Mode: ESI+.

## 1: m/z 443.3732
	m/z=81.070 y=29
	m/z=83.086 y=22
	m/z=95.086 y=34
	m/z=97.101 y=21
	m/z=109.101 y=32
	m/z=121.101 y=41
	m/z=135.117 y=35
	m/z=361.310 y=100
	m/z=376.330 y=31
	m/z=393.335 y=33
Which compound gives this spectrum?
Likely formula C26H50O5 ([M+H]+, ion C26H51O5+). (p = 0.97). RT 11.7 min.
Peak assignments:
- 81.070 = C6H9+
- 83.086 = C6H11+
- 95.086 = C7H11+
- 97.101 = C7H13+
- 109.101 = C8H13+
- 121.101 = C9H13+
- 135.117 = C10H15+
- 361.310 = C24H41O2+ (loss of C2H10O3)
- 393.335 = C25H45O3+ (loss of CH6O2)

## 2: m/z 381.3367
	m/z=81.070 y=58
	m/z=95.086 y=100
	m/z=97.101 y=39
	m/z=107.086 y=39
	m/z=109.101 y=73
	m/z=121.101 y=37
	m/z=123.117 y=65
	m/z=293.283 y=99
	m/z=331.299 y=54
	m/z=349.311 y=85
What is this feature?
Ion formula C24H45O3+; adduct and structure open. (p = 0.94). RT 11.5 min.
Peak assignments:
- 81.070 = C6H9+
- 95.086 = C7H11+
- 97.101 = C7H13+
- 107.086 = C8H11+
- 109.101 = C8H13+
- 121.101 = C9H13+
- 123.117 = C9H15+
- 293.283 = C20H37O+ (loss of C4H8O2)
- 331.299 = C23H39O+ (loss of CH6O2)
- 349.311 = C23H41O2+ (loss of CH4O)

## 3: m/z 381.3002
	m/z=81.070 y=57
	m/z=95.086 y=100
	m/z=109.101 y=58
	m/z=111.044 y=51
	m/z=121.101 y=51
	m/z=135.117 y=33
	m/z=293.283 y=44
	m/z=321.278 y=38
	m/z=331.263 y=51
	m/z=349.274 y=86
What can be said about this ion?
Ion formula C23H41O4+; adduct and structure open. (p = 0.97). RT 11.4 min.
Peak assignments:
- 81.070 = C6H9+
- 95.086 = C7H11+
- 109.101 = C8H13+
- 111.044 = C6H7O2+
- 121.101 = C9H13+
- 135.117 = C10H15+
- 293.283 = C20H37O+ (loss of C3H4O3)
- 321.278 = C21H37O2+ (loss of C2H4O2)
- 331.263 = C22H35O2+ (loss of CH6O2)
- 349.274 = C22H37O3+ (loss of CH4O)

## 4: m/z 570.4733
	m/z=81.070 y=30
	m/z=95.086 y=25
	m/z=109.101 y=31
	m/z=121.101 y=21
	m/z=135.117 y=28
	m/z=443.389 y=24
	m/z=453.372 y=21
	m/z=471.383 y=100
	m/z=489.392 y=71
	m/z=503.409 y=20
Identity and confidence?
Likely formula C33H60O6 ([M+NH4]+, ion C33H64NO6+). (p = 0.99). RT 11.7 min.
Peak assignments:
- 81.070 = C6H9+
- 95.086 = C7H11+
- 109.101 = C8H13+
- 121.101 = C9H13+
- 135.117 = C10H15+
- 443.389 = C30H51O2+
- 453.372 = C31H49O2+
- 471.383 = C31H51O3+ (loss of C2H13NO3)
- 489.392 = C31H53O4+ (loss of C2H11NO2)
- 503.409 = C32H55O4+ (loss of CH9NO2)

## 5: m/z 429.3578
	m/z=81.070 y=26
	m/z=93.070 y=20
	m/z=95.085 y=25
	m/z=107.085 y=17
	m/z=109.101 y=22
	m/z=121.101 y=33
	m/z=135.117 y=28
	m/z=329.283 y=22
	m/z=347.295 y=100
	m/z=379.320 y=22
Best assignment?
Likely formula C25H48O5 ([M+H]+, ion C25H49O5+). (p = 0.99). RT 11.8 min.
Peak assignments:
- 81.070 = C6H9+
- 93.070 = C7H9+
- 95.085 = C7H11+
- 107.085 = C8H11+
- 109.101 = C8H13+
- 121.101 = C9H13+
- 135.117 = C10H15+
- 329.283 = C23H37O+
- 347.295 = C23H39O2+ (loss of C2H10O3)
- 379.320 = C24H43O3+ (loss of CH6O2)

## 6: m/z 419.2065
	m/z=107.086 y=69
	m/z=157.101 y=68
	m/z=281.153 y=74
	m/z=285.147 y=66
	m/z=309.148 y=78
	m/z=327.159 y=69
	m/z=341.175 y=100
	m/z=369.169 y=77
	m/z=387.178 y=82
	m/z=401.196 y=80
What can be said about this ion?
Unassigned. RT 8.6 min.

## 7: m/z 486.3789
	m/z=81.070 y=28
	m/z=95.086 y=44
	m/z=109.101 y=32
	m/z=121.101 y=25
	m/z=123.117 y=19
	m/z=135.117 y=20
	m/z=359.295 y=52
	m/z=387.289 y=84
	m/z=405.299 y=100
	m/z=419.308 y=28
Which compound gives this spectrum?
Likely formula C27H48O6 ([M+NH4]+, ion C27H52NO6+). (p = 0.99). RT 11.1 min.
Peak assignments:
- 81.070 = C6H9+
- 95.086 = C7H11+
- 109.101 = C8H13+
- 121.101 = C9H13+
- 123.117 = C9H15+
- 135.117 = C10H15+
- 359.295 = C24H39O2+
- 387.289 = C25H39O3+ (loss of C2H13NO3)
- 405.299 = C25H41O4+ (loss of C2H11NO2)

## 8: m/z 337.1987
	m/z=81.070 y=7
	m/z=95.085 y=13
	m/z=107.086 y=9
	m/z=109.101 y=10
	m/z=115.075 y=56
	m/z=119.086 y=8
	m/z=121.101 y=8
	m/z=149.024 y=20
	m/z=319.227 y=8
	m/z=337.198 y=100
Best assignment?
Likely formula C17H30O5 ([M+Na]+, ion C17H30NaO5+). This ion alone may not settle the call. (p = 0.90). RT 10.3 min.
Peak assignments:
- 81.070 = C6H9+
- 95.085 = C7H11+
- 107.086 = C8H11+
- 109.101 = C8H13+
- 115.075 = C6H11O2+
- 119.086 = C9H11+
- 121.101 = C9H13+
- 337.198 = precursor

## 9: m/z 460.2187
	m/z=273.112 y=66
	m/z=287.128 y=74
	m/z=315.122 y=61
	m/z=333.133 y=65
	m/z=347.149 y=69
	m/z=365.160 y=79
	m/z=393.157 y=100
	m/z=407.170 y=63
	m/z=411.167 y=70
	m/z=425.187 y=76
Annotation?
Ion formula C21H34NO10+; adduct and structure open. (p = 0.91). RT 6.9 min.
Peak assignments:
- 315.122 = C18H19O5+
- 333.133 = C18H21O6+
- 347.149 = C19H23O6+
- 365.160 = C19H25O7+ (loss of C2H9NO3)
- 393.157 = C20H25O8+ (loss of CH9NO2)
- 407.170 = C21H27O8+ (loss of 2 H2O + NH3)
- 411.167 = C20H27O9+ (loss of CH7NO)

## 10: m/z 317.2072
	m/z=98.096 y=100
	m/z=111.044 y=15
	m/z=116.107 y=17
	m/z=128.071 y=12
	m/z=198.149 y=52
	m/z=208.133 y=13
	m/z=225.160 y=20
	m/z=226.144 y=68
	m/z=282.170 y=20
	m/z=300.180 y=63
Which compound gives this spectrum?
Ion formula C15H29N2O5+; adduct and structure open. (p = 0.97). RT 3.6 min.
Peak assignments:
- 98.096 = C6H12N+
- 111.044 = C6H7O2+
- 116.107 = C6H14NO+
- 128.071 = C6H10NO2+
- 198.149 = C11H20NO2+
- 208.133 = C12H18NO2+
- 225.160 = C12H21N2O2+ (loss of C3H8O3)
- 226.144 = C12H20NO3+ (loss of C3H9NO2)
- 282.170 = C15H24NO4+ (loss of H2O + NH3)
- 300.180 = C15H26NO5+ (loss of NH3)

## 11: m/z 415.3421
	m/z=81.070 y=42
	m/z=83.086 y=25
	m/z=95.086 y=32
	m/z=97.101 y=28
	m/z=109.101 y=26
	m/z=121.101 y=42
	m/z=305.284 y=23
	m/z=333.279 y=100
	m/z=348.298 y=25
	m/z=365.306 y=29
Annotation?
Likely formula C24H46O5 ([M+H]+, ion C24H47O5+). Class: Fatty Acyls. (p = 0.97). RT 11.6 min.
Peak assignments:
- 81.070 = C6H9+
- 83.086 = C6H11+
- 95.086 = C7H11+
- 97.101 = C7H13+
- 109.101 = C8H13+
- 121.101 = C9H13+
- 305.284 = C21H37O+
- 333.279 = C22H37O2+ (loss of C2H10O3)
- 365.306 = C23H41O3+ (loss of CH6O2)

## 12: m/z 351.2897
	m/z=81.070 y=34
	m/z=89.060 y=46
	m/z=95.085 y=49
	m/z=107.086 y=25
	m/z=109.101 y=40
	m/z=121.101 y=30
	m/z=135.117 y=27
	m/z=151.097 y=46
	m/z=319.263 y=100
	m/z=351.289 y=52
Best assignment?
Ion formula C22H39O3+; adduct and structure open. (p = 1.00). RT 11.1 min.
Peak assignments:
- 81.070 = C6H9+
- 95.085 = C7H11+
- 107.086 = C8H11+
- 109.101 = C8H13+
- 121.101 = C9H13+
- 135.117 = C10H15+
- 319.263 = C21H35O2+ (loss of CH4O)
- 351.289 = precursor

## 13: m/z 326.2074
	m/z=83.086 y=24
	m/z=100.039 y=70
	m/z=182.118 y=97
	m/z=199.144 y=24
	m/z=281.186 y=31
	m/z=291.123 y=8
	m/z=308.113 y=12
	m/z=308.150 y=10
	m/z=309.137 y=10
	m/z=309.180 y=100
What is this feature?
Ion formula C16H28N3O4+; adduct and structure open. (p = 0.92). RT 4.1 min.
Peak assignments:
- 83.086 = C6H11+
- 100.039 = C4H6NO2+
- 182.118 = C10H16NO2+
- 199.144 = C10H19N2O2+
- 281.186 = C15H25N2O3+ (loss of CH3NO)
- 309.180 = C16H25N2O4+ (loss of NH3)

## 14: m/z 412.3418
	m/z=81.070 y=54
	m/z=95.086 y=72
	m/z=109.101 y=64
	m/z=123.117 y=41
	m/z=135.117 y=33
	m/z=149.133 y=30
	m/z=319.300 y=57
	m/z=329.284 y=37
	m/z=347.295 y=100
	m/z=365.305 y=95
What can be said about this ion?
Ion formula C24H46NO4+; adduct and structure open. (p = 1.00). RT 11.1 min.
Peak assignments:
- 81.070 = C6H9+
- 95.086 = C7H11+
- 109.101 = C8H13+
- 123.117 = C9H15+
- 135.117 = C10H15+
- 149.133 = C11H17+
- 319.300 = C22H39O+ (loss of C2H7NO3)
- 329.284 = C23H37O+ (loss of CH9NO3)
- 347.295 = C23H39O2+ (loss of CH7NO2)
- 365.305 = C23H41O3+ (loss of CH5NO)

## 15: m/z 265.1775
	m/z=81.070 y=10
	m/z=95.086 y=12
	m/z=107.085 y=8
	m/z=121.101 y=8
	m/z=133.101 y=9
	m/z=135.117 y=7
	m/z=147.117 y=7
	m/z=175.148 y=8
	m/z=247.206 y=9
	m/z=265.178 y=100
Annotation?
Likely formula C14H26O3 ([M+Na]+, ion C14H26NaO3+). This ion alone may not settle the call. (p = 0.91). RT 10.2 min.
Peak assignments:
- 81.070 = C6H9+
- 95.086 = C7H11+
- 107.085 = C8H11+
- 121.101 = C9H13+
- 133.101 = C10H13+
- 135.117 = C10H15+
- 147.117 = C11H15+
- 175.148 = C13H19+ (loss of CH7NaO3)
- 265.178 = precursor

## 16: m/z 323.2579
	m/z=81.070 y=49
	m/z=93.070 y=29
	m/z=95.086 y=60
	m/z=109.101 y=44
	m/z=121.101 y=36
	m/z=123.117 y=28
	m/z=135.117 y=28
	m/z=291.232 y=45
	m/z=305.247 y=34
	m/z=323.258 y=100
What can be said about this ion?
Ion formula C20H35O3+; adduct and structure open. (p = 1.00). RT 10.8 min.
Peak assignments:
- 81.070 = C6H9+
- 93.070 = C7H9+
- 95.086 = C7H11+
- 109.101 = C8H13+
- 121.101 = C9H13+
- 123.117 = C9H15+
- 135.117 = C10H15+
- 291.232 = C19H31O2+ (loss of CH4O)
- 305.247 = C20H33O2+ (loss of H2O)
- 323.258 = precursor

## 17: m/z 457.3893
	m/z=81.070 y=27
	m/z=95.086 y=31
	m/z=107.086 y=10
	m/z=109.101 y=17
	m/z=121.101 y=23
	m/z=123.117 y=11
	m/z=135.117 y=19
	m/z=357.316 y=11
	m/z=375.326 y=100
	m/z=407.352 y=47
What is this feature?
Likely formula C27H52O5 ([M+H]+, ion C27H53O5+). Class: Fatty Acyls. (p = 0.98). RT 11.7 min.
Peak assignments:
- 81.070 = C6H9+
- 95.086 = C7H11+
- 107.086 = C8H11+
- 109.101 = C8H13+
- 121.101 = C9H13+
- 123.117 = C9H15+
- 135.117 = C10H15+
- 357.316 = C25H41O+
- 375.326 = C25H43O2+ (loss of C2H10O3)
- 407.352 = C26H47O3+ (loss of CH6O2)

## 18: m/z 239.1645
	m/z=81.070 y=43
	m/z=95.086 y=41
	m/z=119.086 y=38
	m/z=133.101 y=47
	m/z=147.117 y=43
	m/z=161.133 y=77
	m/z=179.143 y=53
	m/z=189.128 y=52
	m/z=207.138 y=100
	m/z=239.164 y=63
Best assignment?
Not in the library, but it fragments like Methyl jasmonate (CCC=CCC1C(=O)CCC1CC(=O)OC) offset by +14.0157 = +CH2. 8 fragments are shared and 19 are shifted. Ion C14H23O3+, neutral C14H22O3. The scaffold is a hypothesis. RT 9.6 min.
Peak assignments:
- 81.070 = C6H9+
- 95.086 = C7H11+
- 119.086 = C9H11+
- 133.101 = C10H13+
- 147.117 = C11H15+ (loss of C3H8O3)
- 161.133 = C12H17+ (loss of C2H6O3)
- 179.143 = C12H19O+ (loss of C2H4O2)
- 189.128 = C13H17O+ (loss of CH6O2)
- 207.138 = C13H19O2+ (loss of CH4O)
- 239.164 = precursor

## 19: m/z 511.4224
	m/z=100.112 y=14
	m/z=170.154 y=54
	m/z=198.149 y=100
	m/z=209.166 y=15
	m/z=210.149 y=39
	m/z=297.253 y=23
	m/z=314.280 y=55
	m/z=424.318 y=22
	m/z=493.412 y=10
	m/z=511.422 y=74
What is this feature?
Likely formula C28H54N4O4 ([M+H]+, ion C28H55N4O4+). (p = 0.96). RT 8.0 min.
Candidates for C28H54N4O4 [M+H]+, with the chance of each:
- 0.17 CCCCCNC(=O)CCCCC(=O)NCCCCCCNC(=O)CCCCC(=O)NCCCCC (in silico)
- 0.83 other
Peak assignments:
- 100.112 = C6H14N+
- 170.154 = C10H20NO+
- 198.149 = C11H20NO2+
- 209.166 = C12H21N2O+
- 210.149 = C12H20NO2+
- 297.253 = C17H33N2O2+
- 314.280 = C17H36N3O2+
- 424.318 = C23H42N3O4+ (loss of C5H13N)
- 493.412 = C28H53N4O3+ (loss of H2O)
- 511.422 = precursor

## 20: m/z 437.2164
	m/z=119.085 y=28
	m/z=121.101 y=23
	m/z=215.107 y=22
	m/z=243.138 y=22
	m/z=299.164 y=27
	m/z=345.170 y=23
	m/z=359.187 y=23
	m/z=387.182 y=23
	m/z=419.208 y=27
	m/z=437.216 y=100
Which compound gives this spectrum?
Best ion formula, uncertain: C23H33O8+. (p = 0.79). RT 8.8 min.
Peak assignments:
- 119.085 = C9H11+
- 121.101 = C9H13+
- 215.107 = C14H15O2+
- 243.138 = C16H19O2+
- 299.164 = C19H23O3+
- 345.170 = C20H25O5+ (loss of C3H8O3)
- 359.187 = C21H27O5+ (loss of C2H6O3)
- 387.182 = C22H27O6+ (loss of CH6O2)
- 419.208 = C23H31O7+ (loss of H2O)
- 437.216 = precursor

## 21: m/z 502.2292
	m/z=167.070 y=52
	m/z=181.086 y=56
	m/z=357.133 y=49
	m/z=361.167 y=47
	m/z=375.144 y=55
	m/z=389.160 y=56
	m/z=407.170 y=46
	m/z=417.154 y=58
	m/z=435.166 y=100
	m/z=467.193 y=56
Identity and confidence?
Likely formula C23H32O11 ([M+NH4]+, ion C23H36NO11+). (p = 0.95). RT 6.8 min.
Peak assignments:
- 167.070 = C9H11O3+
- 181.086 = C10H13O3+
- 357.133 = C20H21O6+
- 361.167 = C20H25O6+
- 375.144 = C20H23O7+
- 389.160 = C21H25O7+
- 407.170 = C21H27O8+ (loss of C2H9NO3)
- 417.154 = C22H25O8+ (loss of CH11NO3)
- 435.166 = C22H27O9+ (loss of CH9NO2)
- 467.193 = C23H31O10+ (loss of H2O + NH3)

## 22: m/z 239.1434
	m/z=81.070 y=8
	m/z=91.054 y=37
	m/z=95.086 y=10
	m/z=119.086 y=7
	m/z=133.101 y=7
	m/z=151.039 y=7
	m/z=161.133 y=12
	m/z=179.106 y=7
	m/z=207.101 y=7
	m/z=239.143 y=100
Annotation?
Best ion formula, uncertain: C17H19O+. (p = 0.72). RT 9.9 min.
Peak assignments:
- 81.070 = C6H9+
- 91.054 = C7H7+
- 95.086 = C7H11+
- 119.086 = C9H11+
- 133.101 = C10H13+
- 239.143 = precursor

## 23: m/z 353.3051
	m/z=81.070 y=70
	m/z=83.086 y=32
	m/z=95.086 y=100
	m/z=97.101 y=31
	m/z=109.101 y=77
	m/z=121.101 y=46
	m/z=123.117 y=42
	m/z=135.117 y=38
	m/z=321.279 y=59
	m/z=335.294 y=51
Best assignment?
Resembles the [M+H]+ spectrum of FA 20:2 (m/z 309.2788); the precursor differs by +C2H4O. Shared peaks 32, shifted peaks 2. Ion C22H41O3+, neutral C22H40O3. The scaffold is a hypothesis. RT 10.9 min.
Peak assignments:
- 81.070 = C6H9+
- 83.086 = C6H11+
- 95.086 = C7H11+
- 97.101 = C7H13+
- 109.101 = C8H13+
- 121.101 = C9H13+
- 123.117 = C9H15+
- 135.117 = C10H15+
- 335.294 = C22H39O2+ (loss of H2O)

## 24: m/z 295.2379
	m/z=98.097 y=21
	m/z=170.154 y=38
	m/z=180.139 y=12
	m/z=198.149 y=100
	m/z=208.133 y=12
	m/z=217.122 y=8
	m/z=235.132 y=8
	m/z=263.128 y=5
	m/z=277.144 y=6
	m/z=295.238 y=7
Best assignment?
Ion formula C17H31N2O2+; adduct and structure open. (p = 0.91). RT 7.4 min.
Peak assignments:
- 98.097 = C6H12N+
- 170.154 = C10H20NO+
- 180.139 = C11H18NO+
- 198.149 = C11H20NO2+ (loss of C6H11N)
- 208.133 = C12H18NO2+ (loss of C5H13N)
- 295.238 = precursor

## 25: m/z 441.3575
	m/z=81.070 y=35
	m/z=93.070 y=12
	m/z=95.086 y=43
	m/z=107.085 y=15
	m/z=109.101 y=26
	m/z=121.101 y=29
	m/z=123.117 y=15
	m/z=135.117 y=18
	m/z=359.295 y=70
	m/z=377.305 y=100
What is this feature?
Likely formula C26H48O5 ([M+H]+, ion C26H49O5+). (p = 0.94). RT 11.5 min.
Peak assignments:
- 81.070 = C6H9+
- 93.070 = C7H9+
- 95.086 = C7H11+
- 107.085 = C8H11+
- 109.101 = C8H13+
- 121.101 = C9H13+
- 123.117 = C9H15+
- 135.117 = C10H15+
- 359.295 = C24H39O2+ (loss of C2H10O3)
- 377.305 = C24H41O3+ (loss of C2H8O2)

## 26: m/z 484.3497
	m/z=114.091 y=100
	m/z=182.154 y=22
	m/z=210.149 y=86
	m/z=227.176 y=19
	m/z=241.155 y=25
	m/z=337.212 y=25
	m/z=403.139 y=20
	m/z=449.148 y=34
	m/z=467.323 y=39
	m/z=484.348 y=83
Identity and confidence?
Likely formula C24H45N5O5 ([M+H]+, ion C24H46N5O5+). (p = 0.93). RT 4.0 min.
Peak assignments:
- 114.091 = C6H12NO+
- 182.154 = C11H20NO+
- 210.149 = C12H20NO2+
- 227.176 = C12H23N2O2+
- 241.155 = C12H21N2O3+
- 337.212 = C18H29N2O4+
- 467.323 = C24H43N4O5+ (loss of NH3)
- 484.348 = precursor

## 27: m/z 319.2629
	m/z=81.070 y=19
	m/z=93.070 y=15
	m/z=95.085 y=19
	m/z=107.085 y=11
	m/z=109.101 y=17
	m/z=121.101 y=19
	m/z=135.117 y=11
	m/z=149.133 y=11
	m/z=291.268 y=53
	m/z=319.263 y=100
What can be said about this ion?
Ion formula C21H35O2+; adduct and structure open. (p = 1.00). RT 11.2 min.
Peak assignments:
- 81.070 = C6H9+
- 93.070 = C7H9+
- 95.085 = C7H11+
- 107.085 = C8H11+
- 109.101 = C8H13+
- 121.101 = C9H13+
- 135.117 = C10H15+
- 149.133 = C11H17+
- 291.268 = C20H35O+ (loss of CO)
- 319.263 = precursor

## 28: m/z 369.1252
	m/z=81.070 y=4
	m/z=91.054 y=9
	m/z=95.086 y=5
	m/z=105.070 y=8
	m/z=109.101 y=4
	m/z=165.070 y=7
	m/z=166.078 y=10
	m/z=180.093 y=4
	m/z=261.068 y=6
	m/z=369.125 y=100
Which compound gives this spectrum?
Likely formula C21H21O4P ([M+H]+, ion C21H22O4P+). Class: Organic phosphoric acids and derivatives. (p = 0.96). RT 10.8 min.
Peak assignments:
- 81.070 = C6H9+
- 91.054 = C7H7+
- 95.086 = C7H11+
- 105.070 = C8H9+
- 109.101 = C8H13+
- 165.070 = C13H9+
- 166.078 = C13H10+•
- 180.093 = C14H12+•
- 261.068 = C14H14O3P+
- 369.125 = precursor

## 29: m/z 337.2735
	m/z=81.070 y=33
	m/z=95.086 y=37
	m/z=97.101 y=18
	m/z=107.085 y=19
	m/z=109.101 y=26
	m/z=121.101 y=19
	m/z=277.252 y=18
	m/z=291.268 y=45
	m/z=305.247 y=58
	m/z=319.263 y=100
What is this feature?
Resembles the [M+H-2H2O]+ spectrum of bempedoic acid (CC(C)(CCCCCC(O)CCCCCC(C)(C)C(=O)O)C(=O)O, m/z 309.2424); the precursor differs by +C2H4. 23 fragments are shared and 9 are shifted. That gives C21H37O3+. Most simply C2H4 more (chain two carbons longer, or two methyls), position undetermined. Treat the relationship as a lead only. RT 11.2 min.
Peak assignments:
- 81.070 = C6H9+
- 95.086 = C7H11+
- 97.101 = C7H13+
- 107.085 = C8H11+
- 109.101 = C8H13+
- 121.101 = C9H13+
- 277.252 = C19H33O+ (loss of C2H4O2)
- 291.268 = C20H35O+ (loss of CH2O2)
- 319.263 = C21H35O2+ (loss of H2O)

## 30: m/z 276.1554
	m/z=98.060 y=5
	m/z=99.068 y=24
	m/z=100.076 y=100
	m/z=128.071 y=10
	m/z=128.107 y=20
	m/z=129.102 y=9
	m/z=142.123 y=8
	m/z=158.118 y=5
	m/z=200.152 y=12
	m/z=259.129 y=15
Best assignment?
Likely formula C11H21N3O5 ([M+H]+, ion C11H22N3O5+). (p = 0.93). RT 4.8 min.
Peak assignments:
- 98.060 = C5H8NO+
- 100.076 = C5H10NO+
- 128.071 = C6H10NO2+
- 128.107 = C7H14NO+
- 129.102 = C6H13N2O+
- 142.123 = C8H16NO+
- 158.118 = C8H16NO2+
- 259.129 = C11H19N2O5+ (loss of NH3)

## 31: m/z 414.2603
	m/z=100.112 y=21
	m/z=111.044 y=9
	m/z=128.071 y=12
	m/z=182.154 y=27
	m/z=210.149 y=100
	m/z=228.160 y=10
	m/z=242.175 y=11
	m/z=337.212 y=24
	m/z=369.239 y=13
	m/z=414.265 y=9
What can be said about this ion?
Likely formula C20H35N3O6 ([M+H]+, ion C20H36N3O6+). (p = 0.91). RT 5.4 min.
Peak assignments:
- 100.112 = C6H14N+
- 111.044 = C6H7O2+
- 128.071 = C6H10NO2+
- 182.154 = C11H20NO+
- 210.149 = C12H20NO2+
- 228.160 = C12H22NO3+
- 242.175 = C13H24NO3+
- 337.212 = C18H29N2O4+ (loss of C2H7NO2)
- 369.239 = C19H33N2O5+ (loss of CH3NO)

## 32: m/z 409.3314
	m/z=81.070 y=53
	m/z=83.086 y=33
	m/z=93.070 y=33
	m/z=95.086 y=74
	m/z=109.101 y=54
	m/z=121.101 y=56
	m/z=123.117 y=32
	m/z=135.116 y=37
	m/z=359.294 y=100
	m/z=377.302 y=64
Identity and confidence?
Ion formula C25H45O4+; adduct and structure open. (p = 1.00). RT 11.5 min.
Peak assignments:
- 81.070 = C6H9+
- 83.086 = C6H11+
- 93.070 = C7H9+
- 95.086 = C7H11+
- 109.101 = C8H13+
- 121.101 = C9H13+
- 123.117 = C9H15+
- 135.116 = C10H15+
- 359.294 = C24H39O2+ (loss of CH6O2)

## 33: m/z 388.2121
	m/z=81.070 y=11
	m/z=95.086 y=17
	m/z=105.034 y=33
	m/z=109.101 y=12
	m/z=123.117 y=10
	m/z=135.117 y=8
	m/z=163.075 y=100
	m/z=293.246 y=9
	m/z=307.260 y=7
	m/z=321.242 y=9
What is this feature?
Ion formula C22H30NO5+; adduct and structure open. (p = 0.98). RT 10.4 min.
Peak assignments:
- 81.070 = C6H9+
- 95.086 = C7H11+
- 105.034 = C7H5O+
- 109.101 = C8H13+
- 123.117 = C9H15+
- 135.117 = C10H15+
- 163.075 = C10H11O2+

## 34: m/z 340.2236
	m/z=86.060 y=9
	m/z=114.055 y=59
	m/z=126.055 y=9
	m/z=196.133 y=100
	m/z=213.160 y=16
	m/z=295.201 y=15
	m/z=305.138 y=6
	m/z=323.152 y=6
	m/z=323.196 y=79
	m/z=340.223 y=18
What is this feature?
Best ion formula, uncertain: C17H30N3O4+. (p = 0.85). RT 4.7 min.
Peak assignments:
- 86.060 = C4H8NO+
- 114.055 = C5H8NO2+
- 126.055 = C6H8NO2+
- 196.133 = C11H18NO2+
- 213.160 = C11H21N2O2+
- 295.201 = C16H27N2O3+ (loss of CH3NO)
- 323.196 = C17H27N2O4+ (loss of NH3)
- 340.223 = precursor

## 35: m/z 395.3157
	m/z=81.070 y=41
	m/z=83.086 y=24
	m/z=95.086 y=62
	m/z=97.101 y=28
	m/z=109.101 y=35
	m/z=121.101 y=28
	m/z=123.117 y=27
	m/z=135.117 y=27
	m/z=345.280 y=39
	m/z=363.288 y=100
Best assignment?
Ion formula C24H43O4+; adduct and structure open. (p = 0.99). RT 11.5 min.
Peak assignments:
- 81.070 = C6H9+
- 83.086 = C6H11+
- 95.086 = C7H11+
- 97.101 = C7H13+
- 109.101 = C8H13+
- 121.101 = C9H13+
- 123.117 = C9H15+
- 135.117 = C10H15+
- 345.280 = C23H37O2+ (loss of CH6O2)
- 363.288 = C23H39O3+ (loss of CH4O)

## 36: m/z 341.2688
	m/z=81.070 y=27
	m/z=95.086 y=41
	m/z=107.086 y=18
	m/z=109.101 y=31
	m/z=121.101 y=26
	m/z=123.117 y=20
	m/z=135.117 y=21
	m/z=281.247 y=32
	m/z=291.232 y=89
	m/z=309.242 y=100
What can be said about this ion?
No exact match. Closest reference: Nephromopsic acid, CCCCCCCCCCCCCC1OC(=O)C(C)C1C(=O)O ([M+H]+ 327.2530), shifted by +14.0157 (+CH2). (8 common, 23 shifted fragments) So [M+H]+ of C20H36O4. The scaffold is a hypothesis. RT 10.8 min.
Peak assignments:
- 81.070 = C6H9+
- 95.086 = C7H11+
- 107.086 = C8H11+
- 109.101 = C8H13+
- 121.101 = C9H13+
- 123.117 = C9H15+
- 135.117 = C10H15+
- 281.247 = C18H33O2+ (loss of C2H4O2)
- 291.232 = C19H31O2+ (loss of CH6O2)
- 309.242 = C19H33O3+ (loss of CH4O)

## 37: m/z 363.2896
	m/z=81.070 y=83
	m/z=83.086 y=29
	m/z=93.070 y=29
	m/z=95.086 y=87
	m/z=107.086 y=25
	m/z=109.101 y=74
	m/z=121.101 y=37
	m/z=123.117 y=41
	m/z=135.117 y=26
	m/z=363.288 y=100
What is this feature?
Ion formula C23H39O3+; adduct and structure open. (p = 0.95) Possibly an in-source product of scan 35. RT 11.5 min.
Peak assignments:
- 81.070 = C6H9+
- 83.086 = C6H11+
- 93.070 = C7H9+
- 95.086 = C7H11+
- 107.086 = C8H11+
- 109.101 = C8H13+
- 121.101 = C9H13+
- 123.117 = C9H15+
- 135.117 = C10H15+
- 363.288 = precursor

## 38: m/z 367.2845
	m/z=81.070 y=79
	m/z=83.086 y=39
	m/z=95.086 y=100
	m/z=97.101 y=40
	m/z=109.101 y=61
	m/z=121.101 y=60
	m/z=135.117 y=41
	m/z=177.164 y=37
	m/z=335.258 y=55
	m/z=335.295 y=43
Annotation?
Ion formula C22H39O4+; adduct and structure open. (p = 0.98). RT 11.3 min.
Peak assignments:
- 81.070 = C6H9+
- 83.086 = C6H11+
- 95.086 = C7H11+
- 97.101 = C7H13+
- 109.101 = C8H13+
- 121.101 = C9H13+
- 135.117 = C10H15+
- 177.164 = C13H21+
- 335.258 = C21H35O3+ (loss of CH4O)

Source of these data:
Source given for the study: environmental samples
Instrument: Q Exactive
Study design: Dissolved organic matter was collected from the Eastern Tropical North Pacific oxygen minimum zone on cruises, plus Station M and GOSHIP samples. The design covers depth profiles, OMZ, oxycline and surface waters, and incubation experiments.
Extract: solid phase extraction (PPL), methanol
Material: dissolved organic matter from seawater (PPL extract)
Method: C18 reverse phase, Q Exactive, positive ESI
Project: Lab ETNP 2017 and 2018
Tags: DOM, marine metabolomes
Accession: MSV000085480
